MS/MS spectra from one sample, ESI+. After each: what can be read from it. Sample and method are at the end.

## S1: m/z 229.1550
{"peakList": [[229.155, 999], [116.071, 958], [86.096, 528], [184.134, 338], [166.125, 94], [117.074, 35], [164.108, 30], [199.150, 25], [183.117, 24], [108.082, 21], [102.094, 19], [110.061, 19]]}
C11H21N2O3+; most likely C11H20N2O3 as [M+H]+. No structure assigned. Likely class: Carboxylic acids and derivatives. Eluted at 127 s.
Candidates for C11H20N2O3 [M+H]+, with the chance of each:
- H-Ile-Pro-OH, CCC(C)C(N)C(=O)N1CCCC1C(=O)O (7%)
- Leucylproline, CC(C)CC(N)C(=O)N1CCCC1C(=O)O (6%)
- not listed (87%)

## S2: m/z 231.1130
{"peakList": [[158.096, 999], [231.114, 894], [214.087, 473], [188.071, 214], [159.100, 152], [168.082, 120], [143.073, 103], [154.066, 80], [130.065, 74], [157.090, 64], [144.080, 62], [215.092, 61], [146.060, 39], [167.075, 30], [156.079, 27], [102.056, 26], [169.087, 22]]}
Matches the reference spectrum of Tetrahydroharman-3-carboxylic acid. Formula C13H14N2O2, ion [M+H]+, structure CC1NC(C(=O)O)Cc2c1[nH]c1ccccc21. Compound class: Harmala alkaloids. Eluted at 147 s.

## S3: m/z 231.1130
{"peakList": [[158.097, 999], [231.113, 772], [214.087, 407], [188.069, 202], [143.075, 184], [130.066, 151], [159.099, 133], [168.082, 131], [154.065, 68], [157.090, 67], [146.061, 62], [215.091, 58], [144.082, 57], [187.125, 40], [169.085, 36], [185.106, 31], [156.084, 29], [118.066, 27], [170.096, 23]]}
Tetrahydroharman-3-carboxylic acid, C13H14N2O2, [M+H]+, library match (level 2). SMILES CC1NC(C(=O)O)Cc2c1[nH]c1ccccc21. Compound class: Harmala alkaloids. Eluted at 148 s.

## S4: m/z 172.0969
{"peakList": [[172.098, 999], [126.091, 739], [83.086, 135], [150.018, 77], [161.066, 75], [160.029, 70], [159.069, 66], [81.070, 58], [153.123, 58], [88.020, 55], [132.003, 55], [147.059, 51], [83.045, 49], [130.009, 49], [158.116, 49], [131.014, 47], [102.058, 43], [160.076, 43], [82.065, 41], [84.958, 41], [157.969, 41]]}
C8H14NO3+; most likely C8H13NO3 as [M+H]+. No structure assigned. Likely class: Carboxylic acids and derivatives. Eluted at 150 s.
Candidates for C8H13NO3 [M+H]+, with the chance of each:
- diethadione, CCC1(CC)COC(=O)NC1=O (28%)
- Levetiracetam acid, CCC(C(=O)O)N1CCCC1=O (8%)
- not listed (64%)

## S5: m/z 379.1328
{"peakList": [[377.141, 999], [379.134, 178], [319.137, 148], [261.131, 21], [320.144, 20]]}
No confident match or formula. Eluted at 153 s.

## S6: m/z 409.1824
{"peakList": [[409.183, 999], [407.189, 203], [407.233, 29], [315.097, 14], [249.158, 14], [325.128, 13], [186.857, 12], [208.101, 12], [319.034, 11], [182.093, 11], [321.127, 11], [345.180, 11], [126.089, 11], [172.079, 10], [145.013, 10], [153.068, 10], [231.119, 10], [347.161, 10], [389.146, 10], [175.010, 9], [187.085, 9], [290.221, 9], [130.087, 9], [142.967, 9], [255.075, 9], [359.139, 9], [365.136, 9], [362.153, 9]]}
Not annotated. Eluted at 158 s.

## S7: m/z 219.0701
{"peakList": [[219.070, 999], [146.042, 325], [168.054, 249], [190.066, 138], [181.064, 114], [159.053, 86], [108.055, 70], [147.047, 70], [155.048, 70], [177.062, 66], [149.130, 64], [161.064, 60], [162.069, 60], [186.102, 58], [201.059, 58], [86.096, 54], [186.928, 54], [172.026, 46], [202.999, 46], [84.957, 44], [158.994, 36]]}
Unassigned. Eluted at 163 s.

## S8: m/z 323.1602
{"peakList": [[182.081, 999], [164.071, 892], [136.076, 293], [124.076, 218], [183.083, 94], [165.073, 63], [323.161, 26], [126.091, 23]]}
Best ion formula, uncertain: C16H23N2O5+. Eluted at 177 s.

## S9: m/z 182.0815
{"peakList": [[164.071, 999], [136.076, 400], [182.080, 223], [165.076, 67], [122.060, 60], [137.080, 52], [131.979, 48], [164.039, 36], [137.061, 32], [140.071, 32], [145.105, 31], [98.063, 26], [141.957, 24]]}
C9H12NO3+; most likely C9H11NO3 as [M+H]+. No structure assigned. Eluted at 177 s.

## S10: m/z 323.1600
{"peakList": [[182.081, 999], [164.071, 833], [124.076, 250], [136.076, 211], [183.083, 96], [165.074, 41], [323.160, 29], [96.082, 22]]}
Best ion formula, uncertain: C16H23N2O5+. Eluted at 178 s.

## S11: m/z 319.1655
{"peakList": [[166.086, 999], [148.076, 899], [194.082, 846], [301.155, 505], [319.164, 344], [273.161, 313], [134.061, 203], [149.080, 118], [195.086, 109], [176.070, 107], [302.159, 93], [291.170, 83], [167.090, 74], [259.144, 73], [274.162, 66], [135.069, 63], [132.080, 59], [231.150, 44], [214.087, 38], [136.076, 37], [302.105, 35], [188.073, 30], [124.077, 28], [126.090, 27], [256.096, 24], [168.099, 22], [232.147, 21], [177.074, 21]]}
C17H23N2O4+; most likely C17H22N2O4 as [M+H]+. No structure assigned. Eluted at 208 s.

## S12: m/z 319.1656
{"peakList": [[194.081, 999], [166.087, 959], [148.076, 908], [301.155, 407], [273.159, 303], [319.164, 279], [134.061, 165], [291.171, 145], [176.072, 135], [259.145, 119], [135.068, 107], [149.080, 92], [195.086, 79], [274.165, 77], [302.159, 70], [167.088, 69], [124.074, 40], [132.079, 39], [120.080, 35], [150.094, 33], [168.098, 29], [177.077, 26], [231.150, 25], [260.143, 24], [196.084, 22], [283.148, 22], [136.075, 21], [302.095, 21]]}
C17H23N2O4+; most likely C17H22N2O4 as [M+H]+. No structure assigned. Eluted at 209 s.

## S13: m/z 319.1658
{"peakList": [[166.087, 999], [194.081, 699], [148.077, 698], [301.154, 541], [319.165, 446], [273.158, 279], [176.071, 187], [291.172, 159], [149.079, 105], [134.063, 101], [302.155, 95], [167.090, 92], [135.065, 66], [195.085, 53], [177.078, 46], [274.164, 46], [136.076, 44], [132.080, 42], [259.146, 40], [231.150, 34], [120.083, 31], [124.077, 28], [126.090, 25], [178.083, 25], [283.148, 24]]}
C17H23N2O4+; most likely C17H22N2O4 as [M+H]+. No structure assigned. Eluted at 210 s.

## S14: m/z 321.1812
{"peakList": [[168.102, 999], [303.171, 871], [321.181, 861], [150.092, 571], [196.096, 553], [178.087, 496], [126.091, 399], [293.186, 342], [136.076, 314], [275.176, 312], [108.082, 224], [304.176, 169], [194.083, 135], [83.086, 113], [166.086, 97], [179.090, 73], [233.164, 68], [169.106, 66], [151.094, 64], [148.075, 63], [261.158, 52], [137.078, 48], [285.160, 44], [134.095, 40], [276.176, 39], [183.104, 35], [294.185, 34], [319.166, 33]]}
Ion formula C17H25N2O4+; adduct and structure open. Eluted at 216 s.

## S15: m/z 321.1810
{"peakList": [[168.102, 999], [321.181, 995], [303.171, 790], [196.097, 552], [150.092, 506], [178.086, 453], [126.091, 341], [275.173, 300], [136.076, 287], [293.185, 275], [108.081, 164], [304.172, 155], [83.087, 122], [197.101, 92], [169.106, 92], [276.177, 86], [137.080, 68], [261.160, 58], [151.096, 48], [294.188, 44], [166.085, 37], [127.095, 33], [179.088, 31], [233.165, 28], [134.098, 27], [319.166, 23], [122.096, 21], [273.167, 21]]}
Ion formula C17H25N2O4+; adduct and structure open. Eluted at 217 s.

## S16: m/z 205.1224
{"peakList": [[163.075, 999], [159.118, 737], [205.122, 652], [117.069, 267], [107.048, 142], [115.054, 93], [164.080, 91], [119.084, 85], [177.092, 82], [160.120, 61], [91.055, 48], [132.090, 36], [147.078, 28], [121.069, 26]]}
[M+H-H2O]+ of C13H18O3: 2-Hydroxyibuprofen, CC(C(=O)O)c1ccc(CC(C)(C)O)cc1. Likely class: Phenylpropanoic acids. Eluted at 219 s.
Candidates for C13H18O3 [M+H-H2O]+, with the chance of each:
- 2-Hydroxyibuprofen, CC(C(=O)O)c1ccc(CC(C)(C)O)cc1 (92%)
- 1-Hydroxyibuprofen, CC(C(=O)O)c1ccc(C(O)C(C)C)cc1 (3%)
- not listed (5%)

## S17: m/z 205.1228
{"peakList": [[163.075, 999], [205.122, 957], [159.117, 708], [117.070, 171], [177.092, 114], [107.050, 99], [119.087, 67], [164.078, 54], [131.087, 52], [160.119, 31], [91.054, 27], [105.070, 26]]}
[M+H-H2O]+ of C13H18O3: 2-Hydroxyibuprofen, CC(C(=O)O)c1ccc(CC(C)(C)O)cc1. Likely class: Phenylpropanoic acids. Eluted at 219 s.
Candidates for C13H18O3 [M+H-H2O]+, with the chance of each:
- 2-Hydroxyibuprofen, CC(C(=O)O)c1ccc(CC(C)(C)O)cc1 (93%)
- 1-Hydroxyibuprofen, CC(C(=O)O)c1ccc(C(O)C(C)C)cc1 (3%)
- not listed (4%)

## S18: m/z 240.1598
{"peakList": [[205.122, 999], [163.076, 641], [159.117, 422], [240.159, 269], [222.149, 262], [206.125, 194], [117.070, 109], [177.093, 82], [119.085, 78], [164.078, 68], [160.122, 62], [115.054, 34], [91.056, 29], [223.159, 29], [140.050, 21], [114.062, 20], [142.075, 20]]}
Ion formula C13H22NO3+; adduct and structure open. Likely class: Phenylpropanoic acids. Eluted at 219 s.

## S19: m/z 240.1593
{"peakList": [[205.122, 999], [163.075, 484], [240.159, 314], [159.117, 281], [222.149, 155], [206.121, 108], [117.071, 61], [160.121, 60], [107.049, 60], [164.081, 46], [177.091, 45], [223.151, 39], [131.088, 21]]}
Ion formula C13H22NO3+; adduct and structure open. Eluted at 220 s.

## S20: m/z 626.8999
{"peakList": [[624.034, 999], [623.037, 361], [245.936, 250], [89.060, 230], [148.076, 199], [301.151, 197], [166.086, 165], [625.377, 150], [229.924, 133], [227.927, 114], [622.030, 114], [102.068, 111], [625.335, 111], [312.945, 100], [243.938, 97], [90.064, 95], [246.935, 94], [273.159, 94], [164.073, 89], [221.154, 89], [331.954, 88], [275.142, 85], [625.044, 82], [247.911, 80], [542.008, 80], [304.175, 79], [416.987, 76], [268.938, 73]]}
Unassigned. Eluted at 239 s.

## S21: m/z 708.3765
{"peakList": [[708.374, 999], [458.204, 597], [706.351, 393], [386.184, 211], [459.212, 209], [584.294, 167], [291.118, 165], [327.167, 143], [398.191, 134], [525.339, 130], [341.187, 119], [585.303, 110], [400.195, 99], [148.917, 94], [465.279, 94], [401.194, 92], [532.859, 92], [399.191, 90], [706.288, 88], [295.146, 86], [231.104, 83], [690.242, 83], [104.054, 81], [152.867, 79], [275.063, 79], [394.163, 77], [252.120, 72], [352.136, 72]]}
No annotation. Eluted at 253 s.

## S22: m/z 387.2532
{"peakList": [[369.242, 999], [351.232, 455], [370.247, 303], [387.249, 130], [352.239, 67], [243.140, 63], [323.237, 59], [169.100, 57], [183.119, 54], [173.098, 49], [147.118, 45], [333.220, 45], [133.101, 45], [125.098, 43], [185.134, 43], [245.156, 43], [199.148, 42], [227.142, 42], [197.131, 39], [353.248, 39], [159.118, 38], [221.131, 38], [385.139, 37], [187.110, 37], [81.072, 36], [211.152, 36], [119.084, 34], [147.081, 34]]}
Ion formula C24H35O4+; adduct and structure open. Likely class: Steroids and steroid derivatives. Eluted at 275 s.
Candidates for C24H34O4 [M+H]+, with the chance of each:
- 3,12-Dioxo-5beta-chol-14-en-24-oic Acid, CC(CCC(=O)O)C1CC=C2C3CCC4CC(=O)CCC4(C)C3CC(=O)C21C (12%)
- not listed (88%)

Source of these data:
Organism: Homo sapiens
Mass spectrometer: maXis
Study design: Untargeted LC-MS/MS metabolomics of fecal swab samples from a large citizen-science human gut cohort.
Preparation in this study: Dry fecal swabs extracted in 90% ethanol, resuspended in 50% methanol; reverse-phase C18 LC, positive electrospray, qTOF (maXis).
Material: feces
Extract: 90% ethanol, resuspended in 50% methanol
Clinical group: unhealthy (not otherwise specified)
Project: AmericanGut3K dataset
